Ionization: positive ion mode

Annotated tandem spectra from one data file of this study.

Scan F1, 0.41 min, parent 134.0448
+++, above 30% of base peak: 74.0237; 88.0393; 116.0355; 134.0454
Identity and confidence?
Aspartic acid, NC(CC(=O)O)C(=O)O; C4H7NO4, [M+H]+. No standard was run.
Assigned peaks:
  134.0454: precursor
  88.0393: C3H6NO2+ (CH2O2 lost)
  74.0237: C2H4NO2+ (C2H4O2 lost)
Ranked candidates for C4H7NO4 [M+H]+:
  Aspartic acid, NC(CC(=O)O)C(=O)O, p=0.97
  none of these, p=0.03

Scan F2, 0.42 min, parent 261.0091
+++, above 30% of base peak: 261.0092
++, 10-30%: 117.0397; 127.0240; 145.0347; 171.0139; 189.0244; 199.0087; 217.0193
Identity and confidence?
Not annotated.

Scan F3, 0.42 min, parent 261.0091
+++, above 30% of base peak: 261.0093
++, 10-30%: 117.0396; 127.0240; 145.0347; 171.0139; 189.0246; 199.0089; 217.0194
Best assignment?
No annotation.

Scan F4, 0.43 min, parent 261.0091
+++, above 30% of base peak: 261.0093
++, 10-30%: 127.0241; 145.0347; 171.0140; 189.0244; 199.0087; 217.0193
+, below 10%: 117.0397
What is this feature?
No annotation.

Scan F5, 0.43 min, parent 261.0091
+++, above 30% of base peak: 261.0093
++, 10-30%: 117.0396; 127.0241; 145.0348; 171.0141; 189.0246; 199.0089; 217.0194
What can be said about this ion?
Unassigned.

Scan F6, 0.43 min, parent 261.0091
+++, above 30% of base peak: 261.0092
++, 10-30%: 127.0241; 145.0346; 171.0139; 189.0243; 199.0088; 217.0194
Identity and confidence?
Not annotated.

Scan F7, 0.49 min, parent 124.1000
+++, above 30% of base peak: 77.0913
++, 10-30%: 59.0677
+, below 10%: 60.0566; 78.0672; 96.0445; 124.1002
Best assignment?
No confident match or formula.

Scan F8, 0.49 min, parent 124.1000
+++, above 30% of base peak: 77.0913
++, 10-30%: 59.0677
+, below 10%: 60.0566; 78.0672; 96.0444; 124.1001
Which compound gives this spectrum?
Not annotated.

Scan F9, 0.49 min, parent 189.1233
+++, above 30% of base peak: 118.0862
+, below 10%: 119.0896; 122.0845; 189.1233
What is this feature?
Likely formula C8H16N2O3 ([M+H]+, ion C8H17N2O3+). Class: Carboxylic acids and derivatives.
Assigned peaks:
  189.1233: precursor
  118.0862: C5H12NO2+ (C3H5NO lost)

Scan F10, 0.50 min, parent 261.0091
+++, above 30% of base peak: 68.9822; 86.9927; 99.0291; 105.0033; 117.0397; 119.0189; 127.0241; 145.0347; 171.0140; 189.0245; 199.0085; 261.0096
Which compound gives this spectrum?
Unknown.

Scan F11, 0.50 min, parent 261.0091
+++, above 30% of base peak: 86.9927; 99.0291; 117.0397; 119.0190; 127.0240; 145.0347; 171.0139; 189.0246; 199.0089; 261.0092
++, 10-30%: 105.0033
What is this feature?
No confident match or formula.

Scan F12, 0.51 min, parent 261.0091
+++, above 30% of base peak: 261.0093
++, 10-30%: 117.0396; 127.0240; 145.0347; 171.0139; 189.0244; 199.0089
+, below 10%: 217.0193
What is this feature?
Unassigned.

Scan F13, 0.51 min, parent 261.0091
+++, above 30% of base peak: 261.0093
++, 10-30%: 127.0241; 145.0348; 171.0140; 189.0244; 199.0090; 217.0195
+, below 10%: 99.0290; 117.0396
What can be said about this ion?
Unassigned.

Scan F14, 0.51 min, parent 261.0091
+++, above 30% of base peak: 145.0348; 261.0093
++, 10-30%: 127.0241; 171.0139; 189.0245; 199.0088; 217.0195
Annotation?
Not annotated.

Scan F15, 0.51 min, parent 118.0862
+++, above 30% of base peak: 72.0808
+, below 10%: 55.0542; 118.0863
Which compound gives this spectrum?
The ion is C5H12NO2+.
Assigned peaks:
  118.0863: precursor
  72.0808: C4H10N+ (CH2O2 lost)
  55.0542: C4H7+ (CH5NO2 lost)

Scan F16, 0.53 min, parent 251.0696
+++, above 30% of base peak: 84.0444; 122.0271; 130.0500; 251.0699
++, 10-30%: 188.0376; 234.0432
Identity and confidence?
C8H14N2O5S, seen as [M+H]+. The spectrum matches gamma-Glutamylcysteine, NC(CCC(=O)NC(CS)C(=O)O)C(=O)O (MSI level 2).
Assigned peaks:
  251.0699: precursor
  234.0432: C8H12NO5S+ (NH3 lost)
  188.0376: C7H10NO3S+ (CH5NO2 lost)
  130.0500: C5H8NO3+
  122.0271: C3H8NO2S+
  84.0444: C4H6NO+

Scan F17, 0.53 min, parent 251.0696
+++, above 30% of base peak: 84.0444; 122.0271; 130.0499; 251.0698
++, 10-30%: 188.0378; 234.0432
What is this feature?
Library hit: gamma-Glutamylcysteine; C8H14N2O5S; [M+H]+; OC(=O)C(N)CCC(=O)NC(CS)C(=O)O. No standard was run, so an isomer is possible.
Assigned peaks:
  251.0698: precursor
  234.0432: C8H12NO5S+ (NH3 lost)
  188.0378: C7H10NO3S+ (CH5NO2 lost)
  130.0499: C5H8NO3+
  122.0271: C3H8NO2S+
  84.0444: C4H6NO+

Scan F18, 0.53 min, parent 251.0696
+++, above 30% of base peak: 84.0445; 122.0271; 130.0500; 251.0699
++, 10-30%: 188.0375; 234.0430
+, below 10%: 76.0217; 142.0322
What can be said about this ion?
[M+H]+, C8H14N2O5S, NC(CCC(=O)NC(CS)C(=O)O)C(=O)O, gamma-Glutamylcysteine [level 2] Isomers are not excluded.
Assigned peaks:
  251.0699: precursor
  234.0430: C8H12NO5S+ (NH3 lost)
  188.0375: C7H10NO3S+ (CH5NO2 lost)
  142.0322: C6H8NOS+
  130.0500: C5H8NO3+
  122.0271: C3H8NO2S+
  84.0445: C4H6NO+
  76.0217: C2H6NS+
